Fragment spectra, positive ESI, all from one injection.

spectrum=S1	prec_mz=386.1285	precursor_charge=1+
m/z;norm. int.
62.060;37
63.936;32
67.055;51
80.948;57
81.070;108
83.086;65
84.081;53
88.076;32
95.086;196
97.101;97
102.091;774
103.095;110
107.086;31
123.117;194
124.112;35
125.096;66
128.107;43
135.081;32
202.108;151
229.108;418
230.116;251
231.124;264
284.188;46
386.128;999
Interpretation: C18H20N5O3S+; most likely C18H19N5O3S as [M+H]+. No structure assigned. (p = 0.91). Observed at 3.2 min.
Assigned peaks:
  386.128: precursor
  231.124: C12H15N4O+
  230.116: C12H14N4O+•
  229.108: C12H13N4O+
  202.108: C10H12N5+
  135.081: C9H11O+
  128.107: C7H14NO+
  125.096: C8H13O+
  124.112: C8H14N+
  123.117: C9H15+
  107.086: C8H11+
  102.091: C5H12NO+
  97.101: C7H13+
  95.086: C7H11+
  88.076: C4H10NO+
  84.081: C5H10N+
  83.086: C6H11+
  81.070: C6H9+
  67.055: C5H7+
  62.060: C2H8NO+
Chance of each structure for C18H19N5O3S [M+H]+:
  Nc1ccc(S(=O)(=O)Nc2nc3ccccc3nc2N2CCOCC2)cc1, p=0.41
  something else, p=0.59

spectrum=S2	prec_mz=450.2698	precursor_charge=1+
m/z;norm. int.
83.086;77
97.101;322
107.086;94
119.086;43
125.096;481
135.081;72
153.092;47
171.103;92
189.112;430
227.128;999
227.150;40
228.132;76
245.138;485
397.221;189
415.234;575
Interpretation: Tentative composition C21H40NO9+. Observed at 3.2 min.
Assigned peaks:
  415.234: C21H35O8+ loss of H2O + NH3
  397.221: C21H33O7+ loss of 2 H2O + NH3
  245.138: C12H21O5+
  227.128: C12H19O4+
  189.112: C9H17O4+
  135.081: C9H11O+
  125.096: C8H13O+
  119.086: C9H11+
  107.086: C8H11+
  97.101: C7H13+
  83.086: C6H11+

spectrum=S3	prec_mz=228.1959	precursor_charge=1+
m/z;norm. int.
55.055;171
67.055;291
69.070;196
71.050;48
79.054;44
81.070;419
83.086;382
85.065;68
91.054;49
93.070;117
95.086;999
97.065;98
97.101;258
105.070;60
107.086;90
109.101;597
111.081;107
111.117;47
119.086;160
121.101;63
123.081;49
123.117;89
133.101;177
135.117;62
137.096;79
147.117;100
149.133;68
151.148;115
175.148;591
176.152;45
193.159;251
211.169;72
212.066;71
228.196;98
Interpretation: Composition C13H26NO2+; not identified further. Likely class: Fatty Acyls. (p = 1.00). Observed at 3.2 min.
Assigned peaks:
  228.196: precursor
  211.169: C13H23O2+ loss of NH3
  193.159: C13H21O+ loss of H2O + NH3
  175.148: C13H19+ loss of 2 H2O + NH3
  151.148: C11H19+ loss of C2H7NO2
  149.133: C11H17+ loss of C2H9NO2
  147.117: C11H15+ loss of C2H11NO2
  135.117: C10H15+ loss of C3H11NO2
  133.101: C10H13+ loss of C3H13NO2
  123.117: C9H15+
  123.081: C8H11O+
  121.101: C9H13+
  119.086: C9H11+
  111.117: C8H15+
  111.081: C7H11O+
  109.101: C8H13+
  107.086: C8H11+
  105.070: C8H9+
  97.101: C7H13+
  97.065: C6H9O+
  95.086: C7H11+
  93.070: C7H9+
  91.054: C7H7+
  85.065: C5H9O+
  83.086: C6H11+
  81.070: C6H9+
  79.054: C6H7+
  71.050: C4H7O+
  69.070: C5H9+
  67.055: C5H7+
  55.055: C4H7+

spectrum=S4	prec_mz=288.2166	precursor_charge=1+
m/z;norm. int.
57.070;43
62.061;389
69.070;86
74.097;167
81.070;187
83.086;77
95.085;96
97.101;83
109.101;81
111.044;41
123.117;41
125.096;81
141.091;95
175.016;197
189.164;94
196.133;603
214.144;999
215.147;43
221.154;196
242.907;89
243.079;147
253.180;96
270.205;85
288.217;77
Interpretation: Composition C15H30NO4+; not identified further. (p = 0.93). Observed at 3.2 min.
Assigned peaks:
  288.217: precursor
  253.180: C15H25O3+ loss of H2O + NH3
  221.154: C14H21O2+ loss of CH9NO2
  214.144: C11H20NO3+ loss of C4H10O
  189.164: C14H21+ loss of CH9NO4
  141.091: C8H13O2+
  125.096: C8H13O+
  123.117: C9H15+
  111.044: C6H7O2+
  109.101: C8H13+
  97.101: C7H13+
  95.085: C7H11+
  83.086: C6H11+
  81.070: C6H9+
  74.097: C4H12N+
  69.070: C5H9+
  62.061: C2H8NO+
  57.070: C4H9+

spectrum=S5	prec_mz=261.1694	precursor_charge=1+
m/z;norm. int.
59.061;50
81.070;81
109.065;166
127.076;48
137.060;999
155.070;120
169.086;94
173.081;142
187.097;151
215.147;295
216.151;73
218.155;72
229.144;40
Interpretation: C13H25O5+; most likely C13H24O5 as [M+H]+. No structure assigned. (p = 0.95). Observed at 3.3 min.
Assigned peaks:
  229.144: C12H21O4+ loss of CH4O
  187.097: C9H15O4+ loss of C4H10O
  173.081: C8H13O4+ loss of C5H12O
  137.060: C8H9O2+
  127.076: C7H11O2+
  109.065: C7H9O+
  81.070: C6H9+

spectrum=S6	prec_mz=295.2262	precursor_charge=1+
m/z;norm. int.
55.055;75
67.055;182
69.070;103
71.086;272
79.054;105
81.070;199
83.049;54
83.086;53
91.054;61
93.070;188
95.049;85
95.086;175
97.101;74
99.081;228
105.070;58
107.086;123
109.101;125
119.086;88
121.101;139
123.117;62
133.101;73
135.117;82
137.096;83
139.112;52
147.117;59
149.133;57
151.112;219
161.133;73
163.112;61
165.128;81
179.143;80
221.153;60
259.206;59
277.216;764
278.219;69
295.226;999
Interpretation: Composition C18H31O3+; not identified further. Likely class: Fatty Acyls. (p = 1.00). Observed at 3.3 min.
Assigned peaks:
  295.226: precursor
  277.216: C18H29O2+ loss of H2O
  259.206: C18H27O+ loss of 2 H2O
  221.153: C14H21O2+ loss of C4H10O
  179.143: C12H19O+
  165.128: C11H17O+
  163.112: C11H15O+
  161.133: C12H17+
  151.112: C10H15O+
  149.133: C11H17+
  147.117: C11H15+
  139.112: C9H15O+
  137.096: C9H13O+
  135.117: C10H15+
  133.101: C10H13+
  123.117: C9H15+
  121.101: C9H13+
  119.086: C9H11+
  109.101: C8H13+
  107.086: C8H11+
  105.070: C8H9+
  99.081: C6H11O+
  97.101: C7H13+
  95.086: C7H11+
  95.049: C6H7O+
  93.070: C7H9+
  91.054: C7H7+
  83.086: C6H11+
  83.049: C5H7O+
  81.070: C6H9+
  79.054: C6H7+
  71.086: C5H11+
  69.070: C5H9+
  67.055: C5H7+
  55.055: C4H7+

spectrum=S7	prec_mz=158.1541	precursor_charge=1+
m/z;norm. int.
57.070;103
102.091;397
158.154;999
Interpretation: C9H20NO+; most likely C9H19NO as [M+H]+. No structure assigned. (p = 0.98). Observed at 3.3 min.
Assigned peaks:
  158.154: precursor
  102.091: C5H12NO+ loss of C4H8
  57.070: C4H9+

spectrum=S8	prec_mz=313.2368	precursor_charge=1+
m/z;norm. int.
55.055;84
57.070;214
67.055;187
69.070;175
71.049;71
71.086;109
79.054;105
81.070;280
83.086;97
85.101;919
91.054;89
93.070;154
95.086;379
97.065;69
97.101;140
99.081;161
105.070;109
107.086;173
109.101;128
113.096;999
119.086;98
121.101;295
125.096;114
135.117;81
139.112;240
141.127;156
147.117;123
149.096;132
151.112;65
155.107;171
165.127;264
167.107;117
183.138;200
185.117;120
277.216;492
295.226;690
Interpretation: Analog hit: FA 18:1;O2 | [M+H-H2O]+ | delta +15.9949 | +O. That gives C18H33O4+. Reads as an extra oxygen (hydroxylated or oxidized form). The formula is firmer than the structure. Observed at 3.3 min.
Assigned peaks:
  295.226: C18H31O3+ loss of H2O
  277.216: C18H29O2+ loss of 2 H2O
  183.138: C11H19O2+
  167.107: C10H15O2+
  165.127: C11H17O+
  151.112: C10H15O+
  149.096: C10H13O+
  147.117: C11H15+
  139.112: C9H15O+
  135.117: C10H15+
  125.096: C8H13O+
  121.101: C9H13+
  119.086: C9H11+
  113.096: C7H13O+
  109.101: C8H13+
  107.086: C8H11+
  105.070: C8H9+
  99.081: C6H11O+
  97.101: C7H13+
  97.065: C6H9O+
  95.086: C7H11+
  93.070: C7H9+
  91.054: C7H7+
  85.101: C6H13+
  83.086: C6H11+
  81.070: C6H9+
  79.054: C6H7+
  71.086: C5H11+
  71.049: C4H7O+
  69.070: C5H9+
  67.055: C5H7+
  57.070: C4H9+
  55.055: C4H7+

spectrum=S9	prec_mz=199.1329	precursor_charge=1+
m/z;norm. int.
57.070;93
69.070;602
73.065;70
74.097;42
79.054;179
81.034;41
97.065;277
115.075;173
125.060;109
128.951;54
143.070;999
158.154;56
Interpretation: Composition C11H19O3+; not identified further. (p = 1.00). Observed at 3.3 min.
Assigned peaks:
  143.070: C7H11O3+ loss of C4H8
  125.060: C7H9O2+ loss of C4H10O
  115.075: C6H11O2+ loss of C5H8O
  97.065: C6H9O+
  81.034: C5H5O+
  79.054: C6H7+
  73.065: C4H9O+
  69.070: C5H9+
  57.070: C4H9+

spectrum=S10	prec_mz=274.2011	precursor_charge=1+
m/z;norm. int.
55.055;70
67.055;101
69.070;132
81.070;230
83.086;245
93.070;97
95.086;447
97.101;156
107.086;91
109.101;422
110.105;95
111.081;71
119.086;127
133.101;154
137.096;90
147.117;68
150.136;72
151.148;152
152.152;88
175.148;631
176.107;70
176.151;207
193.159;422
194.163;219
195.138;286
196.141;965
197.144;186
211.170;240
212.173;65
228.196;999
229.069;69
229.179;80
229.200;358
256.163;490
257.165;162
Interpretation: Composition C14H28NO4+; not identified further. (p = 1.00). Observed at 3.4 min.
Assigned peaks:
  229.179: C13H25O3+ loss of CH3NO
  228.196: C13H26NO2+ loss of CH2O2
  211.170: C13H23O2+ loss of CH5NO2
  195.138: C12H19O2+ loss of C2H9NO2
  193.159: C13H21O+ loss of CH7NO3
  176.107: C11H14NO+ loss of C3H14O3
  175.148: C13H19+ loss of CH9NO4
  151.148: C11H19+
  147.117: C11H15+
  137.096: C9H13O+
  133.101: C10H13+
  119.086: C9H11+
  111.081: C7H11O+
  109.101: C8H13+
  107.086: C8H11+
  97.101: C7H13+
  95.086: C7H11+
  93.070: C7H9+
  83.086: C6H11+
  81.070: C6H9+
  69.070: C5H9+
  67.055: C5H7+
  55.055: C4H7+

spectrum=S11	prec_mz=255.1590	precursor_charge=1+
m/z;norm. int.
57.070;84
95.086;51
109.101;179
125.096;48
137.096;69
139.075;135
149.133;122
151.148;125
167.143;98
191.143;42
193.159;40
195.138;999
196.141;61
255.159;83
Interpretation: Composition C14H23O4+; not identified further. (p = 0.99). Observed at 3.4 min.
Assigned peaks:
  255.159: precursor
  195.138: C12H19O2+ loss of C2H4O2
  193.159: C13H21O+ loss of CH2O3
  191.143: C13H19O+ loss of CH2O2 + H2O
  167.143: C11H19O+ loss of C3H4O3
  151.148: C11H19+
  149.133: C11H17+
  139.075: C8H11O2+
  137.096: C9H13O+
  125.096: C8H13O+
  109.101: C8H13+
  95.086: C7H11+
  57.070: C4H9+

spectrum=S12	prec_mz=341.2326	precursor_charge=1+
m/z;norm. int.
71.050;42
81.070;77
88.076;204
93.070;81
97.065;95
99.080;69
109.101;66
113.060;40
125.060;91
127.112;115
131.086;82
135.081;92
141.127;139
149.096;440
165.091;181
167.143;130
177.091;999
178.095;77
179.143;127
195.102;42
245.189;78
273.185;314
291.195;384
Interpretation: Composition C19H33O5+; not identified further. Another ion of the same compound would help confirm this. (p = 0.92). Observed at 3.4 min.
Assigned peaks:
  291.195: C18H27O3+ loss of CH6O2
  273.185: C18H25O2+ loss of CH8O3
  245.189: C17H25O+ loss of C2H8O4
  195.102: C11H15O3+
  179.143: C12H19O+
  177.091: C11H13O2+
  167.143: C11H19O+
  165.091: C10H13O2+
  149.096: C10H13O+
  141.127: C9H17O+
  135.081: C9H11O+
  131.086: C10H11+
  127.112: C8H15O+
  125.060: C7H9O2+
  113.060: C6H9O2+
  109.101: C8H13+
  99.080: C6H11O+
  97.065: C6H9O+
  93.070: C7H9+
  81.070: C6H9+
  71.050: C4H7O+

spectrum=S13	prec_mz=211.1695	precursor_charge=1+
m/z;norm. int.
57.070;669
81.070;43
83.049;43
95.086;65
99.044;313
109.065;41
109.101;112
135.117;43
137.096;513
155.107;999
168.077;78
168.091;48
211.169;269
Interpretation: Composition C13H23O2+; not identified further. (p = 1.00) Possibly an in-source product of S10. Observed at 3.4 min.
Assigned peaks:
  211.169: precursor
  155.107: C9H15O2+ loss of C4H8
  137.096: C9H13O+ loss of C4H10O
  135.117: C10H15+ loss of C3H8O2
  109.101: C8H13+
  109.065: C7H9O+
  99.044: C5H7O2+
  95.086: C7H11+
  83.049: C5H7O+
  81.070: C6H9+
  57.070: C4H9+

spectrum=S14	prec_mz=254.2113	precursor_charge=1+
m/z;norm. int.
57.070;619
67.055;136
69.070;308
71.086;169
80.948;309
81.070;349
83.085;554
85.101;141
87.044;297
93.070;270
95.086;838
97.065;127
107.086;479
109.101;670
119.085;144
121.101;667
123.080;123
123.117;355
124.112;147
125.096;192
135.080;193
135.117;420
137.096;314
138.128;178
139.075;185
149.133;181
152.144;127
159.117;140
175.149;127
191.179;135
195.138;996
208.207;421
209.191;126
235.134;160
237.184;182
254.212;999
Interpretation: Composition C15H28NO2+; not identified further. (p = 1.00). Observed at 3.5 min.
Assigned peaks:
  254.212: precursor
  237.184: C15H25O2+ loss of NH3
  209.191: C14H25O+ loss of CH3NO
  208.207: C14H26N+ loss of CH2O2
  195.138: C12H19O2+ loss of C3H9N
  191.179: C14H23+ loss of CH5NO2
  175.149: C13H19+ loss of C2H9NO2
  159.117: C12H15+ loss of C3H13NO2
  152.144: C10H18N+
  149.133: C11H17+
  139.075: C8H11O2+
  137.096: C9H13O+
  135.117: C10H15+
  135.080: C9H11O+
  125.096: C8H13O+
  123.117: C9H15+
  123.080: C8H11O+
  121.101: C9H13+
  119.085: C9H11+
  109.101: C8H13+
  107.086: C8H11+
  97.065: C6H9O+
  95.086: C7H11+
  93.070: C7H9+
  87.044: C4H7O2+
  85.101: C6H13+
  83.085: C6H11+
  81.070: C6H9+
  71.086: C5H11+
  69.070: C5H9+
  67.055: C5H7+
  57.070: C4H9+

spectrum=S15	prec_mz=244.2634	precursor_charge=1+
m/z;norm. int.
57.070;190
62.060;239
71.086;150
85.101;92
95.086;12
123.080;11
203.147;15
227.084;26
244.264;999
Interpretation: Composition C15H34NO+; not identified further. (p = 1.00). Observed at 3.6 min.
Assigned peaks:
  244.264: precursor
  95.086: C7H11+
  85.101: C6H13+
  71.086: C5H11+
  62.060: C2H8NO+
  57.070: C4H9+

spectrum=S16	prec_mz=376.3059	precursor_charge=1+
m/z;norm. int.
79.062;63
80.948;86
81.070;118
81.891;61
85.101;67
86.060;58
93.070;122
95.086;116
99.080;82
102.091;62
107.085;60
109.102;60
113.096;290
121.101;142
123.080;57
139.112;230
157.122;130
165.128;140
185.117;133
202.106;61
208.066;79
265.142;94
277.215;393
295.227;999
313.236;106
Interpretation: C20H42NO5+; most likely C20H38O5 as [M+NH4]+. No structure assigned. (p = 0.90). Observed at 3.6 min.
Assigned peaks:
  313.236: C18H33O4+ loss of C2H9NO
  295.227: C18H31O3+ loss of C2H11NO2
  277.215: C18H29O2+ loss of C2H13NO3
  185.117: C10H17O3+
  165.128: C11H17O+
  157.122: C9H17O2+
  139.112: C9H15O+
  123.080: C8H11O+
  121.101: C9H13+
  113.096: C7H13O+
  109.102: C8H13+
  107.085: C8H11+
  99.080: C6H11O+
  95.086: C7H11+
  93.070: C7H9+
  85.101: C6H13+
  81.070: C6H9+

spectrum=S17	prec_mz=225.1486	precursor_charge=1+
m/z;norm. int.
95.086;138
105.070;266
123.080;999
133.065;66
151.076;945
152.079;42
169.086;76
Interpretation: Composition C13H21O3+; not identified further. (p = 1.00). Observed at 3.6 min.
Assigned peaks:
  169.086: C9H13O3+ loss of C4H8
  151.076: C9H11O2+ loss of C4H10O
  123.080: C8H11O+
  105.070: C8H9+
  95.086: C7H11+

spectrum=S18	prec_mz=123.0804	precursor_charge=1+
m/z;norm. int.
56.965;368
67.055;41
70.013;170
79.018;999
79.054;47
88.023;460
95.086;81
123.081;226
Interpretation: C8H11O+; most likely C8H10O as [M+H]+. No structure assigned. (p = 0.99). Observed at 3.6 min.
Assigned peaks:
  123.081: precursor
  95.086: C7H11+ loss of CO
  79.054: C6H7+ loss of C2H4O
  79.018: C5H3O+ loss of C3H8
  67.055: C5H7+ loss of C3H4O

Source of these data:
Source given for the study: environmental samples
Instrument: Q Exactive
Preparation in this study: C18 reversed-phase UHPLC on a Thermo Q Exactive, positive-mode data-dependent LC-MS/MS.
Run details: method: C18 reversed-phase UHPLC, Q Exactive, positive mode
Study: EMP 500 Metabolomics
Repository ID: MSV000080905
